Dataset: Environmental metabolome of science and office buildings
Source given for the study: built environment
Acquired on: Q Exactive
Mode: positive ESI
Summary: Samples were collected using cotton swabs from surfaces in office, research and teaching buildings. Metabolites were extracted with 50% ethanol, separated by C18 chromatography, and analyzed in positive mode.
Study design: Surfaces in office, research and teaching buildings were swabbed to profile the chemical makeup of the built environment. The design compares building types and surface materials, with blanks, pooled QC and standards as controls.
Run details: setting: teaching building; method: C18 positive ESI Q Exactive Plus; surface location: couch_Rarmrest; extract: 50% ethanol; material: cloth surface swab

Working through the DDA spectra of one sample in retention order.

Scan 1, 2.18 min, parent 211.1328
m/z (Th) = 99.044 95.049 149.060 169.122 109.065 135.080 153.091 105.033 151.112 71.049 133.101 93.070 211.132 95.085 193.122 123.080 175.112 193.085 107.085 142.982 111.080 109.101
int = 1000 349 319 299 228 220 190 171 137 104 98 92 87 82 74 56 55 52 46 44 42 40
assignment = [C5H7O2+] [C6H7O+] [C9H9O2+ (C3H10O lost)] [C10H17O2+ (C2H2O lost)] [C7H9O+] [C9H11O+ (C3H8O2 lost)] [C9H13O2+ (C3H6O lost)] [C7H5O+] [C10H15O+ (C2H4O2 lost)] [C4H7O+] [C10H13+ (C2H6O3 lost)] [C7H9+] [precursor] [C7H11+] [C12H17O2+ (H2O lost)] [C8H11O+ (C4H8O2 lost)] [C12H15O+ (2 H2O lost)] - [C8H11+] - [C7H11O+] [C8H13+]
Call: The ion is C12H19O3+.

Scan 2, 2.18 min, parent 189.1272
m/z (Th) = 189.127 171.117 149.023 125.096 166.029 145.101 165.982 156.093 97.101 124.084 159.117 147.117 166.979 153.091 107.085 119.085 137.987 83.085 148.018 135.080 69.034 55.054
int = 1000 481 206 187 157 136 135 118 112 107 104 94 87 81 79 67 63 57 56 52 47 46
assignment = [precursor] [C13H15+ (H2O lost)] - [C8H13O+ (C5H4 lost)] - [C11H13+ (C2H4O lost)] - [C12H12+•] [C7H13+ (C6H4O lost)] - [C12H15+ (CH2O lost)] [C11H15+ (C2H2O lost)] - - [C8H11+ (C5H6O lost)] [C9H11+ (C4H6O lost)] - [C6H11+] - [C9H11O+ (C4H6 lost)] [C4H5O+] [C4H7+]
Call: The ion is C13H17O+.

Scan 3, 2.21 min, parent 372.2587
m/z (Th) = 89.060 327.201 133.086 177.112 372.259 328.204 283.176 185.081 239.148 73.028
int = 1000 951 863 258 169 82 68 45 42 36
assignment = [C4H9O2+] [C14H31O8+ (C2H7N lost)] [C6H13O3+] [C8H17O4+] [precursor] - - [C9H13O4+] [C10H23O6+] -
Call: Likely formula C16H34O8 ([M+NH4]+, ion C16H38NO8+). Class: Organooxygen compounds.
Candidates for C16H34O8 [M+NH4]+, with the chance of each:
- CCOCCOCCOCCOCCOCCOCCOCCO: 20%
- not listed: 80%

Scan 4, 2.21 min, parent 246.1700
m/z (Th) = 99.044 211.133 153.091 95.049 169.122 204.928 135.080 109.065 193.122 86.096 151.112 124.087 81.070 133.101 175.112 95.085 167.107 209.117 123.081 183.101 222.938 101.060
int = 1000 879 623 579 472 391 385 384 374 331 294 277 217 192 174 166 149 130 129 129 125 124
assignment = [C5H7O2+] [C12H19O3+ (H2O + NH3 lost)] [C9H13O2+ (C3H11NO2 lost)] [C6H7O+] [C10H17O2+ (C2H7NO2 lost)] - [C9H11O+] [C7H9O+] [C12H17O2+ (2 H2O + NH3 lost)] - [C10H15O+ (C2H9NO3 lost)] - [C6H9+] [C10H13+] [C12H15O+ (H9NO3 lost)] [C7H11+] [C10H15O2+ (C2H9NO2 lost)] - [C8H11O+] [C10H15O3+ (C2H9NO lost)] - [C5H9O2+]
Call: The ion is C12H24NO4+.

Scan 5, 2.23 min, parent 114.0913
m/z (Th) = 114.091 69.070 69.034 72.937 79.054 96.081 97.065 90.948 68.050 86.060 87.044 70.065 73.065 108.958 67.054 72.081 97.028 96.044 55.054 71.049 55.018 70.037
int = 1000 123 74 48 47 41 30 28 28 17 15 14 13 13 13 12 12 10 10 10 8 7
assignment = [precursor] [C5H9+ (CH3NO lost)] [C4H5O+ (C2H7N lost)] - [C6H7+ (H2O + NH3 lost)] [C6H10N+ (H2O lost)] [C6H9O+ (NH3 lost)] - [C4H6N+ (C2H6O lost)] [C4H8NO+ (C2H4 lost)] - [C4H8N+ (C2H4O lost)] [C4H9O+ (C2H3N lost)] - [C5H7+ (CH5NO lost)] [C4H10N+ (C2H2O lost)] - - [C4H7+ (C2H5NO lost)] [C4H7O+ (C2H5N lost)] [C3H3O+ (C3H9N lost)] -
Call: The ion is C6H12NO+.

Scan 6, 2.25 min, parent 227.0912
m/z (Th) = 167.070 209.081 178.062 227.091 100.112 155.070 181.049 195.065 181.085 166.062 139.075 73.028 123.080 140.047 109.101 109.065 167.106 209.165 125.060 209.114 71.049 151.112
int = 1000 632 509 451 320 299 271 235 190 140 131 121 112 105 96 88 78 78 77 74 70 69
assignment = [C9H11O3+ (C2H4O2 lost)] [C11H13O4+ (H2O lost)] [C10H10O3+•] [precursor] - [C8H11O3+ (C3H4O2 lost)] [C9H9O4+ (C2H6O lost)] [C10H11O4+ (CH4O lost)] [C10H13O3+ (CH2O2 lost)] [C9H10O3+•] [C8H11O2+ (C3H4O3 lost)] [C3H5O2+] [C8H11O+] [C7H8O3+•] [C8H13+] [C7H9O+] - - [C7H9O2+] - [C4H7O+] -
Call: The ion is C11H15O5+. May be an in-source fragment.

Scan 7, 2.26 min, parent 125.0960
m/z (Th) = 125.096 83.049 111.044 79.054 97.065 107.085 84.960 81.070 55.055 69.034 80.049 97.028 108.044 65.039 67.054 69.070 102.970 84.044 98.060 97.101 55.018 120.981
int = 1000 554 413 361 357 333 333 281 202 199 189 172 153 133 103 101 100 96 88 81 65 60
assignment = [precursor] [C5H7O+ (C3H6 lost)] - [C6H7+ (C2H6O lost)] [C6H9O+ (C2H4 lost)] [C8H11+ (H2O lost)] - [C6H9+ (C2H4O lost)] [C4H7+ (C4H6O lost)] [C4H5O+ (C4H8 lost)] - - - [C5H5+ (C3H8O lost)] [C5H7+ (C3H6O lost)] [C5H9+ (C3H4O lost)] - - - [C7H13+ (CO lost)] [C3H3O+ (C5H10 lost)] -
Call: The ion is C8H13O+.

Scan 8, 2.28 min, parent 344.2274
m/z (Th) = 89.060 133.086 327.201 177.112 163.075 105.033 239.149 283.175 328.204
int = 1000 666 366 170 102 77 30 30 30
assignment = [C4H9O2+ (piece *CCOCCO)] [C6H13O3+ (piece *CCOCCOCCO)] [C14H31O8+ (NH3 lost)] [C8H17O4+ (piece *CCOCCOCCOCCO)] [C10H11O2+] [C7H5O+] - - -
Call: C14H30O8, seen as [M+NH4]+; assigned to heptaethylene glycol, OCCOCCOCCOCCOCCOCCOCCO.
Candidates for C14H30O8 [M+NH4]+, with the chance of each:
- heptaethylene glycol, OCCOCCOCCOCCOCCOCCOCCO: 96%
- not listed: 4%

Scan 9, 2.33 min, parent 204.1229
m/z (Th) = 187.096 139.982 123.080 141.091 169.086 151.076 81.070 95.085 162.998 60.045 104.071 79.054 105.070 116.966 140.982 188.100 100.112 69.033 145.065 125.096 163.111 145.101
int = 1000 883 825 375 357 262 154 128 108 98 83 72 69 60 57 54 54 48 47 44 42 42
assignment = [C9H15O4+ (NH3 lost)] - [C8H11O+ (CH7NO3 lost)] [C8H13O2+ (CH5NO2 lost)] [C9H13O3+ (H2O + NH3 lost)] [C9H11O2+ (2 H2O + NH3 lost)] [C6H9+] [C7H11+] - - - [C6H7+] [C8H9+ (CH9NO4 lost)] - - - - [C4H5O+] - [C8H13O+ (CH5NO3 lost)] - -
Call: Likely formula C9H14O4 ([M+NH4]+, ion C9H18NO4+).

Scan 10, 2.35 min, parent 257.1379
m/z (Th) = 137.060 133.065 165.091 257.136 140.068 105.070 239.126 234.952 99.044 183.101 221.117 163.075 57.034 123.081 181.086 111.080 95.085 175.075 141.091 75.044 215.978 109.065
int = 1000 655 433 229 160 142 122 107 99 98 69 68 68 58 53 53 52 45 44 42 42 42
assignment = [C8H9O2+] [C9H9O+] [C10H13O2+ (C3H8O3 lost)] [precursor] - [C8H9+] - - [C5H7O2+] [C10H15O3+ (C3H6O2 lost)] [C13H17O3+ (2 H2O lost)] [C10H11O2+ (C3H10O3 lost)] [C3H5O+] [C8H11O+] [C10H13O3+ (C3H8O2 lost)] [C7H11O+] [C7H11+] [C11H11O2+ (C2H10O3 lost)] [C8H13O2+] [C3H7O2+] - [C7H9O+]
Call: Tentative composition C13H21O5+.
Candidates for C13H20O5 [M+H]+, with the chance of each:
- 2-[4-(3-Hydroxypropyl)-2-methoxyphenoxy]-1,3-propanediol, COc1cc(CCCO)ccc1OC(CO)CO: 42%
- not listed: 58%

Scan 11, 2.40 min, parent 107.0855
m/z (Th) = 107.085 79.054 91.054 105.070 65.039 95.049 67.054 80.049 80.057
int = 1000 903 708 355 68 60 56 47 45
assignment = [precursor] [C6H7+ (C2H4 lost)] [C7H7+ (CH4 lost)] - [C5H5+ (C3H6 lost)] - [C5H7+ (C3H4 lost)] - -
Call: The ion is C8H11+. May be an in-source fragment.

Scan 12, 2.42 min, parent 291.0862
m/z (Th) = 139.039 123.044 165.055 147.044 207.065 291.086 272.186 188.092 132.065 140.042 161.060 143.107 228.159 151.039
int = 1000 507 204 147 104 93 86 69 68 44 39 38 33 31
assignment = [C7H7O3+] [C7H7O2+] [C9H9O3+] [C9H7O2+] [C11H11O4+ (C4H4O2 lost)] [precursor] - - - - [C10H9O2+] - - [C8H7O3+]
Call: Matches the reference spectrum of epicatechin. Formula C15H14O6, ion [M+H]+, structure Oc1cc(O)c2c(c1)OC(c1ccc(O)c(O)c1)C(O)C2. The isomer 3`,4,4`,5,7-Pentahydroxyflavan (Oc1cc(O)c2c(c1)OC(c1ccc(O)c(O)c1)CC2O) fits about as well. Belongs to Phenylpropanoids and polyketides > Flavonoids.

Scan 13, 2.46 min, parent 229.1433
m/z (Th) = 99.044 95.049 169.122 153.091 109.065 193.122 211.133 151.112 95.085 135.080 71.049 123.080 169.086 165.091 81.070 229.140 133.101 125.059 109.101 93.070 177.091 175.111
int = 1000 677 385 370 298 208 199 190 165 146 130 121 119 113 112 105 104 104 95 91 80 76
assignment = [C5H7O2+] [C6H7O+] [C10H17O2+ (C2H4O2 lost)] [C9H13O2+ (C3H8O2 lost)] [C7H9O+] [C12H17O2+ (2 H2O lost)] [C12H19O3+ (H2O lost)] [C10H15O+ (C2H6O3 lost)] [C7H11+] [C9H11O+ (C3H10O3 lost)] [C4H7O+] [C8H11O+] [C9H13O3+ (C3H8O lost)] [C10H13O2+ (C2H8O2 lost)] [C6H9+] - [C10H13+ (C2H8O4 lost)] [C7H9O2+] [C8H13+] [C7H9+] [C11H13O2+ (CH8O2 lost)] [C12H15O+ (3 H2O lost)]
Call: Likely formula C12H20O4 ([M+H]+, ion C12H21O4+).

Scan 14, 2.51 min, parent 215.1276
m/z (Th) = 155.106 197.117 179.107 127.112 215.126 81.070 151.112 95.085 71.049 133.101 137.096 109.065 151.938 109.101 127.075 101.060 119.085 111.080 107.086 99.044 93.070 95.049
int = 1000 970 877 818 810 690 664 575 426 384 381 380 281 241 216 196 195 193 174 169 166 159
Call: Unknown.

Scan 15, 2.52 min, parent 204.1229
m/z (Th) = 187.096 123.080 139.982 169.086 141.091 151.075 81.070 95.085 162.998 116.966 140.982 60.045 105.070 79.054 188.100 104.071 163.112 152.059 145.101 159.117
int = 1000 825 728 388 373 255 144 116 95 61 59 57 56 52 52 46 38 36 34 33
assignment = [C9H15O4+ (NH3 lost)] [C8H11O+ (CH7NO3 lost)] - [C9H13O3+ (H2O + NH3 lost)] [C8H13O2+ (CH5NO2 lost)] [C9H11O2+ (2 H2O + NH3 lost)] [C6H9+] [C7H11+] - - - - [C8H9+ (CH9NO4 lost)] [C6H7+] - - - - - -
Call: Likely formula C9H14O4 ([M+NH4]+, ion C9H18NO4+).

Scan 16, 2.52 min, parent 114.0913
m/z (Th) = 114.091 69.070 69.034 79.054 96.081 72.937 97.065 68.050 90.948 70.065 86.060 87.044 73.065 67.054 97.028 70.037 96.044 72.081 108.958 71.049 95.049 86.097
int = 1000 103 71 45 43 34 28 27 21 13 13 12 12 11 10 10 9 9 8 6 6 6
assignment = [precursor] [C5H9+ (CH3NO lost)] [C4H5O+ (C2H7N lost)] [C6H7+ (H2O + NH3 lost)] [C6H10N+ (H2O lost)] - [C6H9O+ (NH3 lost)] [C4H6N+ (C2H6O lost)] - [C4H8N+ (C2H4O lost)] [C4H8NO+ (C2H4 lost)] - [C4H9O+ (C2H3N lost)] [C5H7+ (CH5NO lost)] - - - [C4H10N+ (C2H2O lost)] - [C4H7O+ (C2H5N lost)] - [C5H12N+ (CO lost)]
Call: The ion is C6H12NO+.

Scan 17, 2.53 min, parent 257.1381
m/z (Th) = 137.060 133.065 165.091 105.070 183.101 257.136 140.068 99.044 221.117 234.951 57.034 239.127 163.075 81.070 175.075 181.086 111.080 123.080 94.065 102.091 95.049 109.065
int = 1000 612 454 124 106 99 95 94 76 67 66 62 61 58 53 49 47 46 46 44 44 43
assignment = [C8H9O2+] [C9H9O+] [C10H13O2+ (C3H8O3 lost)] [C8H9+] [C10H15O3+ (C3H6O2 lost)] [precursor] - [C5H7O2+] [C13H17O3+ (2 H2O lost)] - [C3H5O+] [C13H19O4+ (H2O lost)] [C10H11O2+ (C3H10O3 lost)] [C6H9+] [C11H11O2+ (C2H10O3 lost)] [C10H13O3+ (C3H8O2 lost)] [C7H11O+] [C8H11O+] - - [C6H7O+] [C7H9O+]
Call: The ion is C13H21O5+.

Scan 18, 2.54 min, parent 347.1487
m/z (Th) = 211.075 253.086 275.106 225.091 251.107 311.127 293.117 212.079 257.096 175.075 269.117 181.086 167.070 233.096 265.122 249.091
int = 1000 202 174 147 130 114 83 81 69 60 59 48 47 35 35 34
assignment = [C14H11O2+] [C16H13O3+ (C3H10O3 lost)] [C19H15O2+ (H8O4 lost)] [C15H13O2+] [C17H15O2+ (C2H8O4 lost)] [C19H19O4+ (2 H2O lost)] [C19H17O3+ (3 H2O lost)] - [C19H13O+ (H10O5 lost)] [C11H11O2+] [C17H17O3+ (C2H6O3 lost)] [C10H13O3+] [C9H11O3+] - - -
Call: The ion is C19H23O6+.

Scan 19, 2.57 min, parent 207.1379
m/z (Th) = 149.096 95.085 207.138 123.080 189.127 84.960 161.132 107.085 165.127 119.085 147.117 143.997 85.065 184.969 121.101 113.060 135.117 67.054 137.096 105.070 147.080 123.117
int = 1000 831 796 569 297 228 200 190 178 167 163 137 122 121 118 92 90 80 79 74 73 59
assignment = [C10H13O+ (C3H6O lost)] [C7H11+] [precursor] [C8H11O+ (C5H8O lost)] [C13H17O+ (H2O lost)] - [C12H17+ (CH2O2 lost)] [C8H11+] [C11H17O+ (C2H2O lost)] [C9H11+ (C4H8O2 lost)] [C11H15+ (C2H4O2 lost)] - [C5H9O+] - [C9H13+ (C4H6O2 lost)] [C6H9O2+ (C7H10 lost)] [C10H15+ (C3H4O2 lost)] [C5H7+] [C9H13O+ (C4H6O lost)] [C8H9+] [C10H11O+ (C3H8O lost)] [C9H15+ (C4H4O2 lost)]
Call: The ion is C13H19O2+.

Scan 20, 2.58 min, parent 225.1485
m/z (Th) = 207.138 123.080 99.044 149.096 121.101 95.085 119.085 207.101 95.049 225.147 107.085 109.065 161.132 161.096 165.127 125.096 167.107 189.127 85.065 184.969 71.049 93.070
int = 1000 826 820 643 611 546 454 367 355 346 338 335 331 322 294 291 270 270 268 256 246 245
assignment = [C13H19O2+ (H2O lost)] [C8H11O+] [C5H7O2+] [C10H13O+ (C3H8O2 lost)] [C9H13+] [C7H11+] [C9H11+] - [C6H7O+] [precursor] [C8H11+] [C7H9O+] [C12H17+ (CH2O2 + H2O lost)] [C11H13O+ (C2H8O2 lost)] [C11H17O+ (C2H4O2 lost)] [C8H13O+] [C10H15O2+ (C3H6O lost)] [C13H17O+ (2 H2O lost)] [C5H9O+] - [C4H7O+] [C7H9+]
Call: Likely formula C13H20O3 ([M+H]+, ion C13H21O3+).

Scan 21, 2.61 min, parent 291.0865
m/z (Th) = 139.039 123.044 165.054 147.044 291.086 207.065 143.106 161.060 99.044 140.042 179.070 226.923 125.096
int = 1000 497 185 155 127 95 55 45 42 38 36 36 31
assignment = [C7H7O3+] [C7H7O2+] [C9H9O3+] [C9H7O2+] [precursor] [C11H11O4+ (C4H4O2 lost)] - [C10H9O2+] - - [C10H11O3+] - -
Call: [M+H]+ of epicatechin (C15H14O6); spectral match. Oc1cc(O)c2c(c1)OC(c1ccc(O)c(O)c1)C(O)C2 Alternative with the same formula: 3`,4,4`,5,7-Pentahydroxyflavan (Oc1cc(O)c2c(c1)OC(c1ccc(O)c(O)c1)CC2O).

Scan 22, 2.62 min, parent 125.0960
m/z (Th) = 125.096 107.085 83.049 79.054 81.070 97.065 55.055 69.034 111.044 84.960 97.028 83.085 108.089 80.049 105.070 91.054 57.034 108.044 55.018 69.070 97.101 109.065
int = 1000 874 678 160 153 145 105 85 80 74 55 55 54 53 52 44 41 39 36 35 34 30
assignment = [precursor] [C8H11+ (H2O lost)] [C5H7O+ (C3H6 lost)] [C6H7+ (C2H6O lost)] [C6H9+ (C2H4O lost)] [C6H9O+ (C2H4 lost)] [C4H7+ (C4H6O lost)] [C4H5O+ (C4H8 lost)] - - - [C6H11+ (C2H2O lost)] - - - [C7H7+ (CH6O lost)] [C3H5O+ (C5H8 lost)] - [C3H3O+ (C5H10 lost)] - - -
Call: The ion is C8H13O+. Class: Organooxygen compounds. May be an in-source fragment.

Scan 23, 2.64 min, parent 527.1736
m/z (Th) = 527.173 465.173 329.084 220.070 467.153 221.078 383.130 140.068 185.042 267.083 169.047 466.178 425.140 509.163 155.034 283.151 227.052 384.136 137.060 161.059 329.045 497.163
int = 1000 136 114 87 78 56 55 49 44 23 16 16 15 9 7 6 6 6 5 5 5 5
assignment = [precursor] [C21H30NaO10+ (CH2O3 lost)] [C12H18NaO9+] [C10H13NaO4+•] [C20H28NaO11+ (C2H4O2 lost)] [C10H14NaO4+] [C16H24NaO9+] - [C6H10NaO5+] [C11H16NaO6+] [C6H10NaO4+] - - [C22H30NaO12+ (H2O lost)] [C7H7O4+] [C13H24NaO5+] [C8H12NaO6+] - - - - -
Call: Likely formula C22H32O13 ([M+Na]+, ion C22H32NaO13+). Class: Saccharolipids.
Candidates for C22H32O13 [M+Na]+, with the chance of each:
- COc1cc(CCO)cc(OC)c1OC1OC(COC(=O)CC(C)(O)CC(=O)O)C(O)C(O)C1O (in silico): 10%
- COc1cc(CC(O)CO)ccc1OC1OC(COC(=O)CC(C)(O)CC(=O)O)C(O)C(O)C1O (in silico): 4%
- not listed: 86%

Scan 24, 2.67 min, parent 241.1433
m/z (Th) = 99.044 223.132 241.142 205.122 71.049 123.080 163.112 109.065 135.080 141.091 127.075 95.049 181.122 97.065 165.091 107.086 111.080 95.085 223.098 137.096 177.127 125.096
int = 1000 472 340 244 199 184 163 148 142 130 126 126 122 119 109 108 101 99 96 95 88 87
assignment = [C5H7O2+] [C13H19O3+ (H2O lost)] [precursor] [C13H17O2+ (2 H2O lost)] [C4H7O+] [C8H11O+] [C11H15O+ (C2H6O3 lost)] [C7H9O+] [C9H11O+] [C8H13O2+] [C7H11O2+] [C6H7O+] [C11H17O2+ (C2H4O2 lost)] [C6H9O+] [C10H13O2+ (C3H8O2 lost)] [C8H11+] [C7H11O+] [C7H11+] - [C9H13O+] [C12H17O+ (CH2O2 + H2O lost)] [C8H13O+]
Call: The ion is C13H21O4+.
Candidates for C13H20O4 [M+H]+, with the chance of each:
- tridecane-2,5,8,11-tetrone, CCC(=O)CCC(=O)CCC(=O)CCC(C)=O: 10%
- tridecane-2,5,8,12-tetrone, CC(=O)CCCC(=O)CCC(=O)CCC(C)=O: 6%
- tridecane-2,5,9,12-tetrone, CC(=O)CCC(=O)CCCC(=O)CCC(C)=O: 6%
- not listed: 78%

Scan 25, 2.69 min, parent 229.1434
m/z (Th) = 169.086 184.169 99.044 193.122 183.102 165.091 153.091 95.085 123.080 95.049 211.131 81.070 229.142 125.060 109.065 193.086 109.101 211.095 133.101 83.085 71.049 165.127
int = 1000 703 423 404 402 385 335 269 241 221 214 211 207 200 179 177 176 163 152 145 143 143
assignment = [C9H13O3+ (C3H8O lost)] - [C5H7O2+] [C12H17O2+ (2 H2O lost)] [C10H15O3+ (C2H6O lost)] [C10H13O2+ (C2H8O2 lost)] [C9H13O2+ (C3H8O2 lost)] [C7H11+] [C8H11O+] [C6H7O+] - [C6H9+] [precursor] [C7H9O2+] [C7H9O+] - [C8H13+] - [C10H13+ (C2H8O4 lost)] [C6H11+] [C4H7O+] [C11H17O+ (CH2O2 + H2O lost)]
Call: The ion is C12H21O4+. May be an in-source fragment.
